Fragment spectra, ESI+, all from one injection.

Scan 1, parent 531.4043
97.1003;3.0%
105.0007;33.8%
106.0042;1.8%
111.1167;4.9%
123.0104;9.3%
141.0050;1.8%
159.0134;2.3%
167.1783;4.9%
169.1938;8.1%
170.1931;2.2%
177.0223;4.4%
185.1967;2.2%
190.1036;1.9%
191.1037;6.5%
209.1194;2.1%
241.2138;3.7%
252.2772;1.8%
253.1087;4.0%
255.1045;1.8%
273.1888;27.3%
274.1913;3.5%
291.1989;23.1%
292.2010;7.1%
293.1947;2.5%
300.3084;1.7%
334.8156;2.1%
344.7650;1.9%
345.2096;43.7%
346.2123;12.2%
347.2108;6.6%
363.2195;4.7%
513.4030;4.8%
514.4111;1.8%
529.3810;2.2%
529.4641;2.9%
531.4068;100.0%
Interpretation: [M+H]+ of C30H58O5S: CCCCCCCCCCCCOC(=O)CCSCCC(=O)OCCCCCCC(O)CCCCC, or an isomer much like it. Class: Carboxylic acids and derivatives. Retention 12.7 min.
Peak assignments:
531.4068 C30H59O5S+ precursor
513.4030 C30H57O4S+
363.2195 C18H35O5S+
345.2096 C18H33O4S+
273.1888 C15H29O2S+
241.2138 C15H29O2+
177.0223 C6H9O4S+
169.1938 C12H25+
167.1783 C12H23+
123.0104 C3H7O3S+
111.1167 C8H15+
105.0007 C3H5O2S+
97.1003 C7H13+
Candidates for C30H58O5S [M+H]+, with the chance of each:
Didodecyl 3,3'-sulphinylbispropionate, CCCCCCCCCCCCOC(=O)CC[S+]([O-])CCC(=O)OCCCCCCCCCCCC (0.21)
CCCCCCCCCCCCOC(=O)CCSCCC(=O)OCCCCCCC(O)CCCCC (0.12)
something else (0.67)

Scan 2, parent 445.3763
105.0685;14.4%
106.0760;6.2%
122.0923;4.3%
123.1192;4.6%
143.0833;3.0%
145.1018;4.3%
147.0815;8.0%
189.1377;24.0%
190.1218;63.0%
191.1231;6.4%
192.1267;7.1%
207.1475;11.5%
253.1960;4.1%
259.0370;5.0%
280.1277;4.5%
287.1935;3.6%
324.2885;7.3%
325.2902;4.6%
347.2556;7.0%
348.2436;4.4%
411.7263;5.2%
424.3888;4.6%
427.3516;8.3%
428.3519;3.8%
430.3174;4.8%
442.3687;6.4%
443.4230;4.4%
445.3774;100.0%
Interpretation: C28H49N2O2+; most likely C28H48N2O2 as [M+H]+. No structure assigned. Retention 9.9 min.
Peak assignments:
445.3774 C28H49N2O2+ precursor
428.3519 C28H46NO2+
325.2902 C24H37+
324.2885 C20H38NO2+
207.1475 C12H19N2O+
190.1218 C12H16NO+
189.1377 C12H17N2+
147.0815 C10H11O+
145.1018 C11H13+
143.0833 C6H11N2O2+
105.0685 C8H9+

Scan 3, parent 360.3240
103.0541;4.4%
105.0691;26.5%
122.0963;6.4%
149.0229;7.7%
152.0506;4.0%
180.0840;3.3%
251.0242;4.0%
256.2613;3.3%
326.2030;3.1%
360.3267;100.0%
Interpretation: Composition C24H42NO+; not identified further. Retention 10.9 min.
Peak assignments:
360.3267 C24H42NO+ precursor
256.2613 C16H34NO+
122.0963 C8H12N+
105.0691 C8H9+
103.0541 C8H7+

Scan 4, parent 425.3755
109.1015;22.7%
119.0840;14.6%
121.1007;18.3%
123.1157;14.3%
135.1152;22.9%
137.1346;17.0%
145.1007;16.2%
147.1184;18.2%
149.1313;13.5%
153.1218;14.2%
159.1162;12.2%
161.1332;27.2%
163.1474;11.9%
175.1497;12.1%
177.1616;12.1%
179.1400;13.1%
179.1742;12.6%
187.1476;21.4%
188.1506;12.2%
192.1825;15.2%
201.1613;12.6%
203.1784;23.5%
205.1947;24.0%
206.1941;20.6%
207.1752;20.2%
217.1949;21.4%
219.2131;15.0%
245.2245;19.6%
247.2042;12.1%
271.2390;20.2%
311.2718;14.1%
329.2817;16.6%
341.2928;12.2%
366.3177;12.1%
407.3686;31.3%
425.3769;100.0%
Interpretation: Composition C30H49O+; not identified further. Retention 11.1 min.
Peak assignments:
425.3769 C30H49O+ precursor
407.3686 C30H47+
329.2817 C23H37O+
311.2718 C23H35+
271.2390 C20H31+
247.2042 C17H27O+
245.2245 C18H29+
219.2131 C16H27+
217.1949 C16H25+
207.1752 C14H23O+
205.1947 C15H25+
203.1784 C15H23+
187.1476 C14H19+
175.1497 C13H19+
163.1474 C12H19+
161.1332 C12H17+
159.1162 C12H15+
149.1313 C11H17+
147.1184 C11H15+
145.1007 C11H13+
135.1152 C10H15+
123.1157 C9H15+
121.1007 C9H13+
119.0840 C9H11+
109.1015 C8H13+
Candidates, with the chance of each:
Protopanaxadiol, CC(C)=CCCC(C)(O)C1CCC2(C)C1C(O)CC1C3(C)CCC(O)C(C)(C)C3CCC12C as [M+H-2H2O]+ (0.20)
Olean-12-en-3-one, CC1(C)CCC2(C)CCC3(C)C(=CCC4C5(C)CCC(=O)C(C)(C)C5CCC43C)C2C1 as [M+H]+ (0.09)
something else (0.71)

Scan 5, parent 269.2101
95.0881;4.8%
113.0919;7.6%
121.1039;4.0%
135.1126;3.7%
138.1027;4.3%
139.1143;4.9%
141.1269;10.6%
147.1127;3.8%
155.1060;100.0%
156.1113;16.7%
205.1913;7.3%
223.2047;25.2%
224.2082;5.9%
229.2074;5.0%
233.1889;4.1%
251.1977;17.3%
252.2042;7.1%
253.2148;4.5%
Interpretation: Composition C16H29O3+; not identified further. Retention 6.2 min.
Peak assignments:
251.1977 C16H27O2+
233.1889 C16H25O+
223.2047 C15H27O+
155.1060 C9H15O2+
141.1269 C9H17O+

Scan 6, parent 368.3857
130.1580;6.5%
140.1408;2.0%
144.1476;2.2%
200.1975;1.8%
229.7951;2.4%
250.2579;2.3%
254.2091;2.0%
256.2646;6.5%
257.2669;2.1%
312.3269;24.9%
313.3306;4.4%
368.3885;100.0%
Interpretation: C24H50NO+; most likely C24H49NO as [M+H]+. No structure assigned. Class: Fatty Acyls. Retention 12.8 min.
Peak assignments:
368.3885 C24H50NO+ precursor
312.3269 C20H42NO+
256.2646 C16H34NO+
130.1580 C8H20N+
Candidates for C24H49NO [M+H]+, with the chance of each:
N,N-dibutylhexadecanamide, CCCCCCCCCCCCCCCC(=O)N(CCCC)CCCC (0.29)
CCCCCCCCCCCCCCCC(=O)N(CC(C)C)CC(C)C (in silico) (0.10)
something else (0.61)

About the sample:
Source: Cyanobacteria
Acquired on: maXis
Preparation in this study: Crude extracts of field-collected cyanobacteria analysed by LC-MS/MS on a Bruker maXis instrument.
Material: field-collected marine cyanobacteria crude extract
Method: maXis LC-MS/MS
Project: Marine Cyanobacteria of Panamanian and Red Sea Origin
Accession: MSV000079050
